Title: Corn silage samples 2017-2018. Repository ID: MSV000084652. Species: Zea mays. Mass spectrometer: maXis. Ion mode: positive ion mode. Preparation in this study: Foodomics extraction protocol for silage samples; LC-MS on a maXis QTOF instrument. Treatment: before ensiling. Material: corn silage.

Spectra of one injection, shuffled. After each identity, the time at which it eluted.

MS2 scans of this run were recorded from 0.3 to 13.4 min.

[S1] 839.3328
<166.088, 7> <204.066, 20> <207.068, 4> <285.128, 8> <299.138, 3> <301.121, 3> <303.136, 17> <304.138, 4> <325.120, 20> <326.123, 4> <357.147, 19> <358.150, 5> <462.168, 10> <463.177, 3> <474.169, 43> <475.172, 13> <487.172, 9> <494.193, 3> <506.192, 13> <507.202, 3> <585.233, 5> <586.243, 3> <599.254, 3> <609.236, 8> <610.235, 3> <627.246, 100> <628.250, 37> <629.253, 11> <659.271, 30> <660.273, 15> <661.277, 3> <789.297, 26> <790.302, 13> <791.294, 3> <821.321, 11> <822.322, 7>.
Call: [M+H]+ of C41H50N4O15. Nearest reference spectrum Ep-PxB-2, COC(=O)C1C(=O)c2c([nH]c(Cc3[nH]c(C=O)c(C)c3CCOC3OC(CO)C(O)C(O)C3O)c2C)C1c1[nH]c(C=C2NC(=O)C(C(O)CO)=C2C)c(C)c1CCC(=O)O; the fit is partial, so an isomer is as likely. (Tetrapyrroles and derivatives). Eluted at 250 s.
Peaks:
166.088 C9H12NO2+

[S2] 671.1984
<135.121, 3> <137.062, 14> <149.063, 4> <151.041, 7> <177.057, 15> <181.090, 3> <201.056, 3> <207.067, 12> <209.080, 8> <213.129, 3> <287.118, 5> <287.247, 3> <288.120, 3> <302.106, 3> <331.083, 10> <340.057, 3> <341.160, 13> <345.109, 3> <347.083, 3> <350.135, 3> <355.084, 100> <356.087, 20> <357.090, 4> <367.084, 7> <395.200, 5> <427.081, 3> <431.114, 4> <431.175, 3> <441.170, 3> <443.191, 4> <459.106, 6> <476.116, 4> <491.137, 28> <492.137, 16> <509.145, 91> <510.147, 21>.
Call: The ion is C33H35O15+. Eluted at 244 s.
Peaks:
509.145 C27H25O10+
491.137 C27H23O9+
395.200 C28H27O2+
367.084 C20H15O7+
355.084 C19H15O7+
287.118 C13H19O7+
207.067 C11H11O4+
177.057 C10H9O3+
151.041 C8H7O3+
137.062 C8H9O2+

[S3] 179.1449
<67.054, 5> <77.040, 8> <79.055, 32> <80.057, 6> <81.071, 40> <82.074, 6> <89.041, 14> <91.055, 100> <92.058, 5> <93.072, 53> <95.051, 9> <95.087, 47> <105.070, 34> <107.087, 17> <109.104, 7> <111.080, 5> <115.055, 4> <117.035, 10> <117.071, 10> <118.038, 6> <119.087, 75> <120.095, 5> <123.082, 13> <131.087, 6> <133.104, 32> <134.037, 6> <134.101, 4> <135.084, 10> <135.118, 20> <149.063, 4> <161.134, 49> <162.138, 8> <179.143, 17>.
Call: The ion is C12H19O+. Eluted at 308 s.
Peaks:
179.143 C12H19O+ precursor
161.134 C12H17+ (H2O lost)
135.118 C10H15+ (C2H4O lost)
133.104 C10H13+ (C2H6O lost)
131.087 C10H11+ (C2H8O lost)
123.082 C8H11O+ (C4H8 lost)
119.087 C9H11+ (C3H8O lost)
117.071 C9H9+ (C3H10O lost)
111.080 C7H11O+ (C5H8 lost)
109.104 C8H13+ (C4H6O lost)
107.087 C8H11+ (C4H8O lost)
105.070 C8H9+ (C4H10O lost)
95.087 C7H11+ (C5H8O lost)
95.051 C6H7O+ (C6H12 lost)
93.072 C7H9+ (C5H10O lost)
91.055 C7H7+ (C5H12O lost)
89.041 C7H5+ (C5H14O lost)
81.071 C6H9+ (C6H10O lost)
79.055 C6H7+
77.040 C6H5+
67.054 C5H7+

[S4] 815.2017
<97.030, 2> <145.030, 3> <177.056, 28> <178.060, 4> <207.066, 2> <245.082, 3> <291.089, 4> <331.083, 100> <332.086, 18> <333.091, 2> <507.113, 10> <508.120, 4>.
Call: COc1cc(-c2cc(=O)c3c(O)cc(OC4OC(C(=O)O)C(O)C(O)C4OC4OC(COC(=O)C=Cc5ccc(O)cc5)C(O)C(O)C4O)cc3o2)cc(OC)c1O or a close isomer (C38H38O20, [M+H]+). Likely class: Flavonoids. Eluted at 266 s.
Peaks:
507.113 C23H23O13+
331.083 C17H15O7+
291.089 C15H15O6+
177.056 C10H9O3+

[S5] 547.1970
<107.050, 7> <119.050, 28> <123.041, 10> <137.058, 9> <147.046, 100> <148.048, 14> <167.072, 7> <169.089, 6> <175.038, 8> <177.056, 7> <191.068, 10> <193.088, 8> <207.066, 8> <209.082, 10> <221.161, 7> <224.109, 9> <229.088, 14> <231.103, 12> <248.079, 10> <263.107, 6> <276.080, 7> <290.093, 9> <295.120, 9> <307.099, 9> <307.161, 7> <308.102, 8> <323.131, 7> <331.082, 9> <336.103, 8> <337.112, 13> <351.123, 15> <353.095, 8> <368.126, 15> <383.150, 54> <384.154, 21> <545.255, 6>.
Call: The ion is C31H31O9+. Eluted at 294 s.
Peaks:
337.112 C20H17O5+
331.082 C17H15O7+
323.131 C20H19O4+
307.161 C17H23O5+
307.099 C19H15O4+
295.120 C15H19O6+
263.107 C18H15O2+
231.103 C14H15O3+
229.088 C14H13O3+
207.066 C11H11O4+
193.088 C11H13O3+
177.056 C10H9O3+
169.089 C9H13O3+
167.072 C9H11O3+
147.046 C9H7O2+
119.050 C8H7O+
107.050 C7H7O+

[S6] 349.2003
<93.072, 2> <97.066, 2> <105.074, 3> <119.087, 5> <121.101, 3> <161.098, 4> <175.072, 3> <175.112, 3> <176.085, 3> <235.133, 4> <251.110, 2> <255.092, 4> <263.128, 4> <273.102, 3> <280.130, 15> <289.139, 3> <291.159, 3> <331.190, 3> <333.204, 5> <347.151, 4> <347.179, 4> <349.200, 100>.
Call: The ion is C18H30NaO5+. This ion alone may not settle the call. Eluted at 319 s.
Peaks:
349.200 C18H30NaO5+ precursor
331.190 C18H28NaO4+ (H2O lost)
161.098 C11H13O+
119.087 C9H11+
97.066 C6H9O+
93.072 C7H9+

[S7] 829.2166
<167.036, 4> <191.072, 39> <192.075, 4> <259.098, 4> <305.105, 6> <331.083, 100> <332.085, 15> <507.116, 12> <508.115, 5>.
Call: Ion C39H41O20+, likely [M+H]+ of C39H40O20; structure open. Likely class: Flavonoids. Eluted at 278 s.
Peaks:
507.116 C23H23O13+
331.083 C17H15O7+
305.105 C16H17O6+
191.072 C11H11O3+

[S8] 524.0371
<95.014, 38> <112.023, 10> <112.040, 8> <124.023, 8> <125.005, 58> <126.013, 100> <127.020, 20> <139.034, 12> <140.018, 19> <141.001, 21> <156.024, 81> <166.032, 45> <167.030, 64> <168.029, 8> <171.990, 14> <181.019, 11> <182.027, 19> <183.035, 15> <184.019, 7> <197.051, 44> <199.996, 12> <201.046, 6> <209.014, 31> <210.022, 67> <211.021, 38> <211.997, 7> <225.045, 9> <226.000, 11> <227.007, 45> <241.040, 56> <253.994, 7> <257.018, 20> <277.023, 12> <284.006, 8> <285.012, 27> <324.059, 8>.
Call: C19H17N5O7S3, seen as [M+H]+. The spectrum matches Ceftiofur, CON=C(C(=O)NC1C(=O)N2C(C(=O)O)=C(CSC(=O)c3ccco3)CSC12)c1csc(N)n1 (MSI level 2). (Organoheterocyclic compounds > Lactams). Eluted at 263 s.
Peaks:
156.024 C5H6N3OS+ (piece *C(=NOC)c1csc(N)n1)
140.018 C6H6NOS+
139.034 C6H7N2S+
126.013 C4H4N3S+
124.023 C6H6NS+
112.040 C5H6NO2+
112.023 C5H6NS+
95.014 C5H3O2+ (piece *C(=O)c1ccco1)

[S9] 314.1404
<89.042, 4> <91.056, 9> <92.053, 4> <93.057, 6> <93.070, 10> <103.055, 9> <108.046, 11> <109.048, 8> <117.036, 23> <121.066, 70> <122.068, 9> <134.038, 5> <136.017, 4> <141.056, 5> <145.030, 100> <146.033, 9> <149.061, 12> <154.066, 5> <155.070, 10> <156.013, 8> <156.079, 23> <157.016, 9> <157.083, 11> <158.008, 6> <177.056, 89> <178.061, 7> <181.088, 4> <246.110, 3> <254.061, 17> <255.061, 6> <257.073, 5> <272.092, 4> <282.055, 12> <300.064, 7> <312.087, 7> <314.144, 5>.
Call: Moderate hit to feruloyltyramine, COc1cc(C=CC(=O)NCCc2ccc(O)cc2)ccc1O; C18H19NO4 as [M+H]+. The formula is firmer than the structure. Compound class: Benzenoids / Phenols. Eluted at 267 s.
Peaks:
314.144 C18H20NO4+ precursor
177.056 C10H9O3+
149.061 C9H9O2+
145.030 C9H5O2+
121.066 C8H9O+
117.036 C8H5O+
103.055 C8H7+
93.070 C7H9+
91.056 C7H7+

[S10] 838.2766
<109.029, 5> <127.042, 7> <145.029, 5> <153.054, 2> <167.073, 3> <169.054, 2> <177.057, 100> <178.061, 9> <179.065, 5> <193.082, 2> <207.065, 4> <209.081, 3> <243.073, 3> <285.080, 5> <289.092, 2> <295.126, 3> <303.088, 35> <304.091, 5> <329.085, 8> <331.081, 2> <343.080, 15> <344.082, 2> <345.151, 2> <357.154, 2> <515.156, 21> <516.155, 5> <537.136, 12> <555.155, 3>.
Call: Smiglaside C (Not validated), COc1cc(C=CC(=O)OCC2OC(CO)(OC3OC(COC(C)=O)C(OC(C)=O)C(O)C3OC(C)=O)C(OC(=O)C=Cc3ccc(O)c(OC)c3)C2O)ccc1O or a close isomer (C38H44O20, [M+NH4]+). Likely class: Carboxylic acids and derivatives. Eluted at 306 s.
Chance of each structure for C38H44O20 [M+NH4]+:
Smiglaside C (Not validated), COc1cc(C=CC(=O)OCC2OC(CO)(OC3OC(COC(C)=O)C(OC(C)=O)C(O)C3OC(C)=O)C(OC(=O)C=Cc3ccc(O)c(OC)c3)C2O)ccc1O, p=0.33
COc1cc(C=CC(=O)OCC2OC(COC(C)=O)(OC3OC(COC(C)=O)C(O)C(O)C3O)C(OC(=O)C=Cc3ccc(O)c(OC)c3)C2OC(C)=O)ccc1O, p=0.03
other, p=0.64
Peaks:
329.085 C21H13O4+
303.088 C16H15O6+
285.080 C16H13O5+
177.057 C10H9O3+
145.029 C9H5O2+
127.042 C6H7O3+
109.029 C6H5O2+

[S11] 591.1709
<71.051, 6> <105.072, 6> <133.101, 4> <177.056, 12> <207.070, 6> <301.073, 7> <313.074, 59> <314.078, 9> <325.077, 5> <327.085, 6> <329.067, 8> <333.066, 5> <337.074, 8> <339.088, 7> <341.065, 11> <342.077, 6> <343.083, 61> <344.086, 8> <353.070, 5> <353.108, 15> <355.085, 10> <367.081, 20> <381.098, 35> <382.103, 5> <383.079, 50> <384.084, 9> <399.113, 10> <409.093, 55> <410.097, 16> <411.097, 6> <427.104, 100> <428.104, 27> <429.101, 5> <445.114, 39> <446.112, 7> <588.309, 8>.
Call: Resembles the [M+H]+ spectrum of Cassiaoccidentalin A (CC1OC(c2c(O)cc3oc(-c4ccc(O)cc4)cc(=O)c3c2O)C(OC2OC(C)C(O)C(O)C2O)C(=O)C1O, m/z 561.1603); the precursor differs by +CH2O. So [M+H]+ of C28H30O14. Treat the relationship as a lead only. Eluted at 266 s.
Peaks:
445.114 C22H21O10+
427.104 C22H19O9+
409.093 C22H17O8+
383.079 C20H15O8+
381.098 C21H17O7+
367.081 C20H15O7+
355.085 C19H15O7+
353.070 C19H13O7+
343.083 C18H15O7+
341.065 C18H13O7+
339.088 C19H15O6+
337.074 C19H13O6+
329.067 C17H13O7+
313.074 C17H13O6+
301.073 C16H13O6+

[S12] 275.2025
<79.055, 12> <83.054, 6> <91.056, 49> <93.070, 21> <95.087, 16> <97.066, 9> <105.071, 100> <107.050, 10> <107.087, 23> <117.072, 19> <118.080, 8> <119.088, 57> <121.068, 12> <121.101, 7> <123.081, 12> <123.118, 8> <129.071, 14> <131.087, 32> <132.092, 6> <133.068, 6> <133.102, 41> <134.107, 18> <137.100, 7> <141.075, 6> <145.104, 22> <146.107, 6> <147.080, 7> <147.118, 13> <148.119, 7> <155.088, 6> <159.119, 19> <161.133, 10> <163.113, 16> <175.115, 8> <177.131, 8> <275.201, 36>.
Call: The ion is C18H27O2+. Likely class: Fatty Acyls. Eluted at 299 s.
Peaks:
275.201 C18H27O2+ precursor
177.131 C12H17O+ (C6H10O lost)
175.115 C12H15O+
163.113 C11H15O+
161.133 C12H17+
159.119 C12H15+
147.118 C11H15+
147.080 C10H11O+
145.104 C11H13+
133.102 C10H13+
131.087 C10H11+
129.071 C10H9+
123.118 C9H15+
123.081 C8H11O+
121.101 C9H13+
121.068 C8H9O+
119.088 C9H11+
117.072 C9H9+
107.087 C8H11+
107.050 C7H7O+
105.071 C8H9+
97.066 C6H9O+
95.087 C7H11+
93.070 C7H9+
91.056 C7H7+
79.055 C6H7+

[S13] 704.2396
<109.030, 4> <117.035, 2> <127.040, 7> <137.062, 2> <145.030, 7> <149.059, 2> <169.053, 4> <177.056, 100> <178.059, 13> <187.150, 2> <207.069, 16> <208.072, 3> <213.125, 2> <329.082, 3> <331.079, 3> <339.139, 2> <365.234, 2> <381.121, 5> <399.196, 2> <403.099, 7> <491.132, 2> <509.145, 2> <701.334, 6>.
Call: Ion C30H42NO18+, likely [M+NH4]+ of C30H38O18; structure open. Likely class: Carboxylic acids and derivatives. Eluted at 275 s.
Chance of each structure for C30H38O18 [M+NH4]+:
COc1cc(C=CC(=O)OCC2OC(COC(C)=O)(OC3OC(COC(C)=O)C(OC(C)=O)C(O)C3OC(C)=O)C(O)C2O)ccc1O, p=0.08
COc1cc(C=CC(=O)OC2C(O)C(CO)OC2(COC(C)=O)OC2OC(COC(C)=O)C(O)C(OC(C)=O)C2OC(C)=O)ccc1O, p=0.06
COc1cc(C=CC(=O)OC2C(O)C(CO)OC2(COC(C)=O)OC2OC(COC(C)=O)C(OC(C)=O)C(OC(C)=O)C2O)ccc1O (in silico), p=0.04
other, p=0.82
Peaks:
381.121 C18H21O9+
207.069 C11H11O4+
177.056 C10H9O3+
145.030 C9H5O2+
127.040 C6H7O3+
109.030 C6H5O2+

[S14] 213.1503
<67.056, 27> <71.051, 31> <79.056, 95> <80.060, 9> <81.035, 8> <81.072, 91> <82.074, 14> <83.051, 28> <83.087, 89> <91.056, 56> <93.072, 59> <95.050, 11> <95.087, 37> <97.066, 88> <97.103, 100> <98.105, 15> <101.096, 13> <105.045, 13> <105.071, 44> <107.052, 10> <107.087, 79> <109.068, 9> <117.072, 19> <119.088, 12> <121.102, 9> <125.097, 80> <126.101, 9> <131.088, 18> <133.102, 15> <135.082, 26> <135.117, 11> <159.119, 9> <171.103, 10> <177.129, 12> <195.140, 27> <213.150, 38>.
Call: The ion is C12H21O3+. Eluted at 253 s.
Peaks:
213.150 C12H21O3+ precursor
195.140 C12H19O2+ (H2O lost)
177.129 C12H17O+ (2 H2O lost)
171.103 C9H15O3+ (C3H6 lost)
159.119 C12H15+ (3 H2O lost)
135.117 C10H15+ (C2H6O3 lost)
135.082 C9H11O+ (C3H10O2 lost)
133.102 C10H13+ (C2H8O3 lost)
131.088 C10H11+ (C2H10O3 lost)
125.097 C8H13O+ (C4H8O2 lost)
121.102 C9H13+ (C3H8O3 lost)
119.088 C9H11+ (C3H10O3 lost)
117.072 C9H9+ (C3H12O3 lost)
109.068 C7H9O+
107.087 C8H11+
107.052 C7H7O+
105.071 C8H9+
101.096 C6H13O+
97.103 C7H13+
97.066 C6H9O+
95.087 C7H11+
95.050 C6H7O+
93.072 C7H9+
91.056 C7H7+
83.087 C6H11+
83.051 C5H7O+
81.072 C6H9+
81.035 C5H5O+
79.056 C6H7+
71.051 C4H7O+
67.056 C5H7+

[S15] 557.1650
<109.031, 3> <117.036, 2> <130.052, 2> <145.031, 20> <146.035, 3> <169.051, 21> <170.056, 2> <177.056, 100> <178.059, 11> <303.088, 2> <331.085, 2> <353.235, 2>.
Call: The ion is C28H29O12+. Likely class: Cinnamic acids and derivatives. Eluted at 313 s.
Peaks:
177.056 C10H9O3+
169.051 C8H9O4+
145.031 C9H5O2+

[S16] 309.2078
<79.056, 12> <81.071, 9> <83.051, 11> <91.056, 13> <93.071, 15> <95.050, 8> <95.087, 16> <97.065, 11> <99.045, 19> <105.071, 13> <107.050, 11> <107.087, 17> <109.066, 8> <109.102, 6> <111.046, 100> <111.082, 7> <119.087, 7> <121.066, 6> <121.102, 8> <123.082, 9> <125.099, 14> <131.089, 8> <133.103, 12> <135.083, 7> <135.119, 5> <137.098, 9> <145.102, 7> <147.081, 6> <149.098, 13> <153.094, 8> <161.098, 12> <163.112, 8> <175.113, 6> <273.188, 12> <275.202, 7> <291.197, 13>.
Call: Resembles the [M+H-H2O]+ spectrum of FA 18:3;O2 (m/z 293.2111); the precursor differs by +O. That gives C18H29O4+. The scaffold is a hypothesis. Eluted at 318 s.
Peaks:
291.197 C18H27O3+ (H2O lost)
175.113 C12H15O+
163.112 C11H15O+
161.098 C11H13O+
153.094 C9H13O2+
149.098 C10H13O+
147.081 C10H11O+
145.102 C11H13+
137.098 C9H13O+
135.119 C10H15+
135.083 C9H11O+
133.103 C10H13+
131.089 C10H11+
125.099 C8H13O+
123.082 C8H11O+
121.102 C9H13+
121.066 C8H9O+
119.087 C9H11+
111.082 C7H11O+
111.046 C6H7O2+
109.102 C8H13+
109.066 C7H9O+
107.087 C8H11+
107.050 C7H7O+
105.071 C8H9+
99.045 C5H7O2+
97.065 C6H9O+
95.087 C7H11+
95.050 C6H7O+
93.071 C7H9+
91.056 C7H7+
83.051 C5H7O+
81.071 C6H9+
79.056 C6H7+

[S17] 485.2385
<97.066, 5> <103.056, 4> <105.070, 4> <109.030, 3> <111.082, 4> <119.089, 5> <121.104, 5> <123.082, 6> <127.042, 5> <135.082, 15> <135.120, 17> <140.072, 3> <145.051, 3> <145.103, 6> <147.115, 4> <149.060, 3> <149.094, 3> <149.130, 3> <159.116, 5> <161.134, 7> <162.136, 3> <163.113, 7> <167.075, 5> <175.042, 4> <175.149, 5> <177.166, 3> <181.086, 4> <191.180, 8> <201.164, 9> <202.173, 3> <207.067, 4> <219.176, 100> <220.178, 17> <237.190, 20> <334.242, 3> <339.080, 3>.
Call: Ion C24H37O10+, likely [M+H]+ of C24H36O10; structure open. Likely class: Prenol lipids. Eluted at 267 s.
Peaks:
237.190 C15H25O2+
219.176 C15H23O+
201.164 C15H21+
191.180 C14H23+
175.149 C13H19+
163.113 C11H15O+
161.134 C12H17+
145.103 C11H13+
135.120 C10H15+
135.082 C9H11O+
127.042 C6H7O3+
123.082 C8H11O+
121.104 C9H13+
119.089 C9H11+
105.070 C8H9+
97.066 C6H9O+

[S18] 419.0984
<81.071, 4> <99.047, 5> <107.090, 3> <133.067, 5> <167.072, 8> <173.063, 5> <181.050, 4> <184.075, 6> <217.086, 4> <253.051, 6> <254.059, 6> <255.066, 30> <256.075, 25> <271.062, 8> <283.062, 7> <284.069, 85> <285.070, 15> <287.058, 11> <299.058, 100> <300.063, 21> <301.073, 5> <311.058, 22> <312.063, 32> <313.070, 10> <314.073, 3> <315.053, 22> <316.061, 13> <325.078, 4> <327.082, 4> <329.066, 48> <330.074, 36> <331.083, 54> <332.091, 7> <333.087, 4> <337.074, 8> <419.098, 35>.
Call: The ion is C20H19O10+. Eluted at 284 s.
Peaks:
419.098 C20H19O10+ precursor
337.074 C19H13O6+ (CH6O4 lost)
331.083 C17H15O7+ (C3H4O3 lost)
329.066 C17H13O7+ (C3H6O3 lost)
315.053 C16H11O7+
311.058 C17H11O6+
301.073 C16H13O6+
299.058 C16H11O6+
287.058 C15H11O6+
283.062 C16H11O5+
271.062 C15H11O5+
255.066 C15H11O4+
253.051 C15H9O4+
181.050 C9H9O4+
173.063 C11H9O2+
167.072 C9H11O3+
133.067 C9H9O+
